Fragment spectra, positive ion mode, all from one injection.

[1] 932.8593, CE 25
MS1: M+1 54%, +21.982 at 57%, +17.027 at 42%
102.1280|100; 633.5783|36; 631.5659|26 = C41H75O4+; 605.5483|20; 603.5340|17 = C39H71O4+; 95.0858|11 = C7H11+; 659.5964|11 = C43H79O4+; 635.6019|10; 88.1125|9; 85.1016|8 = C6H13+; 83.0859|7 = C6H11+; 632.5708|7; 81.0704|7 = C6H9+; 109.1012|7 = C8H13+
The ion is C59H114NO6+. Class: Glycerolipids. Retention time: 17.9 min.

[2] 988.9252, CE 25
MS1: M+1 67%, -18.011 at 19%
689.6431|100 = C45H85O4+; 603.5341|68 = C39H71O4+; 691.6583|40 = C45H87O4+; 687.6271|34 = C45H83O4+; 715.6584|27 = C47H87O4+; 102.1279|25; 575.5026|24 = C37H67O4+; 605.5500|17 = C39H73O4+; 95.0859|17 = C7H11+; 81.0703|16 = C6H9+; 109.1013|12 = C8H13+; 97.1014|10 = C7H13+; 83.0860|9 = C6H11+; 265.2519|9 = C18H33O+
The ion is C63H122NO6+. Class: Glycerolipids. Retention time: 17.9 min.

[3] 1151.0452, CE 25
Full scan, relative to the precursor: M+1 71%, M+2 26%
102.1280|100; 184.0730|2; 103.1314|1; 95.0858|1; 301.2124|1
No annotation. Retention time: 17.9 min.

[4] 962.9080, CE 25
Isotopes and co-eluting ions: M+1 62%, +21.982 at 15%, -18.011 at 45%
689.6428|100 = C45H85O4+; 102.1279|100; 661.6121|69 = C43H81O4+; 663.6273|52 = C43H83O4+; 577.5175|45 = C37H69O4+; 579.5329|43; 605.5489|20 = C39H73O4+; 95.0858|20 = C7H11+; 633.5791|13; 97.1014|13 = C7H13+; 81.0703|13 = C6H9+; 551.5027|13 = C35H67O4+; 109.1013|12 = C8H13+; 85.1016|12 = C6H13+
The ion is C61H120NO6+. Class: Glycerolipids. Retention time: 17.8 min.

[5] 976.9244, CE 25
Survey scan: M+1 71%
677.6440|100 = C44H85O4+; 703.6586|76 = C46H87O4+; 577.5175|70 = C37H69O4+; 605.5492|49 = C39H73O4+; 675.6280|48 = C44H83O4+; 95.0858|25 = C7H11+; 88.1124|21; 81.0703|18 = C6H9+; 591.5335|17 = C38H71O4+; 83.0860|15 = C6H11+; 102.1279|15; 109.1013|15 = C8H13+; 97.1014|15 = C7H13+; 689.6429|13 = C45H85O4+
The ion is C62H122NO6+. Class: Glycerolipids. Retention time: 17.9 min.

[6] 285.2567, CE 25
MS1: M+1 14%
285.2571|100 = C21H33+ (precursor); 121.1011|13 = C9H13+ loss of C12H20; 203.1792|9 = C15H23+ loss of C6H10; 229.1950|8 = C17H25+ loss of C4H8; 93.0702|8 = C7H9+ loss of C14H24; 109.1015|7 = C8H13+ loss of C13H20; 123.1169|7 = C9H15+ loss of C12H18; 215.1794|5 = C16H23+ loss of C5H10; 95.0860|5 = C7H11+ loss of C14H22; 201.1637|5 = C15H21+ loss of C6H12; 189.1636|4 = C14H21+ loss of C7H12; 81.0704|3 = C6H9+; 175.1478|3 = C13H19+ loss of C8H14; 161.1328|3 = C12H17+ loss of C9H16
The ion is C21H33+. Retention time: 18.0 min.
Candidates, with the chance of each: pregnanediol, CC(O)C1CCC2C3CCC4CC(O)CCC4(C)C3CCC12C as [M+H-2H2O]+ (0.30); C=C1CCC(=CC=C2CCCC3(C)C(C)CCC23)CC1C as [M+H]+ (0.06); bolasterone m, CC1CC2CC(O)CCC2(C)C2CCC3(C)C(CCC3(C)O)C12 as [M+H-2H2O]+ (0.03); none of these (0.61)

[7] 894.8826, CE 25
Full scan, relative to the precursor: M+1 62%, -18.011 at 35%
621.6166|100 = C41H81O3+; 597.4871|62; 549.4866|50; 599.5031|45; 264.2679|42 = C18H34N+; 85.1016|39 = C6H13+; 593.5920|38; 81.0704|38 = C6H9+; 95.0859|37 = C7H11+; 575.5025|33; 573.4866|24; 579.5319|23; 109.1014|22 = C8H13+; 121.1011|19 = C9H13+
The ion is C57H116NO5+. Class: Glycerolipids. Retention time: 18.0 min.

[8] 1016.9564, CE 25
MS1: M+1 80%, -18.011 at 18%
717.6745|100 = C47H89O4+; 743.6902|36 = C49H91O4+; 577.5179|34 = C37H69O4+; 689.6434|31 = C45H85O4+; 715.6591|30 = C47H87O4+; 605.5495|28 = C39H73O4+; 631.5651|26 = C41H75O4+; 95.0858|19 = C7H11+; 603.5333|17 = C39H71O4+; 633.5807|15 = C41H77O4+; 81.0703|14 = C6H9+; 97.1014|13 = C7H13+; 109.1013|13 = C8H13+; 83.0860|12 = C6H11+
[M+NH4]+ of TG 62:2, C65H122O6 (rule-based lipid annotation). Sum composition; the individual chains are not resolved. Retention time: 17.9 min.

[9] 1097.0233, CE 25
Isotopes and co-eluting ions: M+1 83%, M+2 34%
799.7524|100 = C53H99O4+; 601.5185|88; 797.7361|73 = C53H97O4+; 573.4865|34; 825.7687|26 = C55H101O4+; 95.0859|22 = C7H11+; 81.0704|18 = C6H9+; 109.1013|14 = C8H13+; 83.0859|12 = C6H11+; 97.1015|11 = C7H13+; 121.1012|11 = C9H13+; 123.1169|11 = C9H15+; 461.4713|10 = C32H61O+; 263.2361|9
Best ion formula, uncertain: C71H134NO6+. Retention time: 18.1 min.

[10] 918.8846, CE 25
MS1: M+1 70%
619.6021|100 = C41H79O3+; 85.1016|37 = C6H13+; 645.6174|33 = C43H81O3+; 621.6165|24 = C41H81O3+; 603.5342|23; 591.5712|15 = C39H75O3+; 97.1014|12 = C7H13+; 617.5863|10 = C41H77O3+; 83.0859|10 = C6H11+; 95.0858|9 = C7H11+; 81.0703|8 = C6H9+; 99.1171|8 = C7H15+; 88.1125|7; 577.5178|7 = C37H69O4+
The ion is C59H116NO5+. Class: Glycerolipids. Retention time: 17.7 min.

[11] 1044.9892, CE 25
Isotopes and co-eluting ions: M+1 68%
745.7053|100 = C49H93O4+; 771.7212|92 = C51H95O4+; 577.5177|76 = C37H69O4+; 549.4866|49; 773.7373|26 = C51H97O4+; 799.7505|21; 95.0859|20 = C7H11+; 81.0703|16 = C6H9+; 83.0860|15 = C6H11+; 97.1014|15 = C7H13+; 109.1013|14 = C8H13+; 521.4561|11; 265.2519|10 = C18H33O+; 433.4404|9 = C30H57O+
Best ion formula, uncertain: C67H130NO6+. Retention time: 18.1 min.

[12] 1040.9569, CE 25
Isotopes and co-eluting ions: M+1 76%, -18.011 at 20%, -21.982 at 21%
743.6900|100 = C49H91O4+; 601.5184|79 = C39H69O4+; 741.6743|79 = C49H89O4+; 573.4863|25 = C37H65O4+; 769.7043|22; 95.0858|20 = C7H11+; 81.0704|19 = C6H9+; 109.1013|12 = C8H13+; 97.1015|11 = C7H13+; 83.0859|11 = C6H11+; 1040.9594|10 = C67H126NO6+ (precursor); 123.1168|10 = C9H15+; 263.2364|10 = C18H31O+; 121.1013|8 = C9H13+
Best ion formula, uncertain: C67H126NO6+. Retention time: 17.8 min.

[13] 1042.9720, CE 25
743.6903|100 = C49H91O4+; 575.5023|97 = C37H67O4+; 745.7055|80 = C49H93O4+; 769.7053|72 = C51H93O4+; 603.5339|47 = C39H71O4+; 95.0858|30 = C7H11+; 771.7220|27 = C51H95O4+; 81.0704|23 = C6H9+; 109.1013|19 = C8H13+; 97.1015|19 = C7H13+; 547.4709|16; 83.0859|16 = C6H11+; 123.1168|14 = C9H15+; 433.4401|12 = C30H57O+
Best ion formula, uncertain: C67H128NO6+. Retention time: 17.9 min.

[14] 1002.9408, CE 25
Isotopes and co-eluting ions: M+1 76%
703.6589|100 = C46H87O4+; 603.5340|43 = C39H71O4+; 729.6749|18 = C48H89O4+; 95.0859|14 = C7H11+; 577.5180|12 = C37H69O4+; 675.6282|11 = C44H83O4+; 97.1014|11 = C7H13+; 631.5654|11 = C41H75O4+; 701.6429|10 = C46H85O4+; 81.0702|10 = C6H9+; 109.1013|10 = C8H13+; 265.2513|9; 705.6736|8 = C46H89O4+; 83.0859|8 = C6H11+
Level 3: TG 61:2 | C64H120O6 | [M+NH4]+. Only the total of carbons and double bonds is known. Retention time: 17.9 min.

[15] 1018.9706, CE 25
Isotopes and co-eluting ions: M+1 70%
719.6905|100 = C47H91O4+; 745.7064|77 = C49H93O4+; 717.6742|56 = C47H89O4+; 605.5491|55 = C39H73O4+; 577.5179|52 = C37H69O4+; 88.1125|39; 633.5828|32 = C41H77O4+; 95.0860|25 = C7H11+; 689.6419|23; 102.1280|18; 109.1018|16 = C8H13+; 549.4877|15; 81.0702|15 = C6H9+; 83.0861|15 = C6H11+
The ion is C65H128NO6+. Class: Glycerolipids. Retention time: 18.2 min.

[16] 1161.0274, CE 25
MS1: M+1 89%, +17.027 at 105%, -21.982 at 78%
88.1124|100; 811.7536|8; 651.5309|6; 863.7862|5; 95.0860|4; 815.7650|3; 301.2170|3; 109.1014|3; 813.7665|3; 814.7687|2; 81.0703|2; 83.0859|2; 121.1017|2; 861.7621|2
No annotation. Retention time: 18.1 min.

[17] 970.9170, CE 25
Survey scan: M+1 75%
673.6488|100 = C45H85O3+; 671.6332|67 = C45H83O3+; 97.1015|43 = C7H13+; 83.0860|38 = C6H11+; 88.1125|38 = C5H14N+; 601.5180|33 = C39H69O4+; 111.1170|25 = C8H15+; 95.0859|25 = C7H11+; 81.0704|20 = C6H9+; 85.1016|18 = C6H13+; 109.1014|15 = C8H13+; 643.6027|12 = C43H79O3+; 391.3933|10 = C27H51O+; 125.1325|9 = C9H17+
The ion is best explained as C63H120NO5+. Retention time: 17.7 min.

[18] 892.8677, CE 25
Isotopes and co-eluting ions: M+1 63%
593.5873|100 = C39H77O3+; 619.6025|94 = C41H79O3+; 85.1016|49 = C6H13+; 577.5187|38; 591.5727|27; 605.5492|20; 264.2679|13; 95.0859|11 = C7H11+; 99.1171|10 = C7H15+; 97.1015|10 = C7H13+; 565.5532|9; 83.0860|8 = C6H11+; 81.0704|8; 109.1012|7 = C8H13+
Level 3: C57H110O5 | [M+NH4]+ | TG O-54:1 or isomer. Sum composition; the individual chains are not resolved. Compound class: ether triacylglycerol. Retention time: 17.7 min.

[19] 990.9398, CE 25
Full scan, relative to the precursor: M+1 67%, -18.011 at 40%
691.6590|100 = C45H87O4+; 689.6433|99 = C45H85O4+; 605.5494|95 = C39H73O4+; 717.6746|54 = C47H89O4+; 577.5180|35 = C37H69O4+; 95.0859|19 = C7H11+; 102.1280|16; 97.1015|14 = C7H13+; 109.1013|14 = C8H13+; 81.0693|13 = C6H9+; 83.0849|12 = C6H11+; 663.6278|12 = C43H83O4+; 607.5651|9 = C39H75O4+; 85.1005|9 = C6H13+
The ion is C63H124NO6+. Class: Glycerolipids. Retention time: 18.0 min.

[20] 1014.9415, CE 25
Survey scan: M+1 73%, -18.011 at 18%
715.6592|100 = C47H87O4+; 603.5341|47 = C39H71O4+; 717.6750|31 = C47H89O4+; 687.6280|23 = C45H83O4+; 631.5655|22 = C41H75O4+; 575.5025|17 = C37H67O4+; 741.6747|17 = C49H89O4+; 95.0859|16 = C7H11+; 713.6431|16 = C47H85O4+; 81.0704|13 = C6H9+; 109.1013|11 = C8H13+; 97.1015|10 = C7H13+; 83.0860|9 = C6H11+; 265.2522|9 = C18H33O+
triacylglycerol; TG 62:3; C65H120O6; [M+NH4]+. Sum composition; the individual chains are not resolved. Retention time: 17.8 min.

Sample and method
MS platform: Thermo Q Exactive Plus Orbitrap
Method: positive mode, reversed phase C18
Run type: pooled QC
This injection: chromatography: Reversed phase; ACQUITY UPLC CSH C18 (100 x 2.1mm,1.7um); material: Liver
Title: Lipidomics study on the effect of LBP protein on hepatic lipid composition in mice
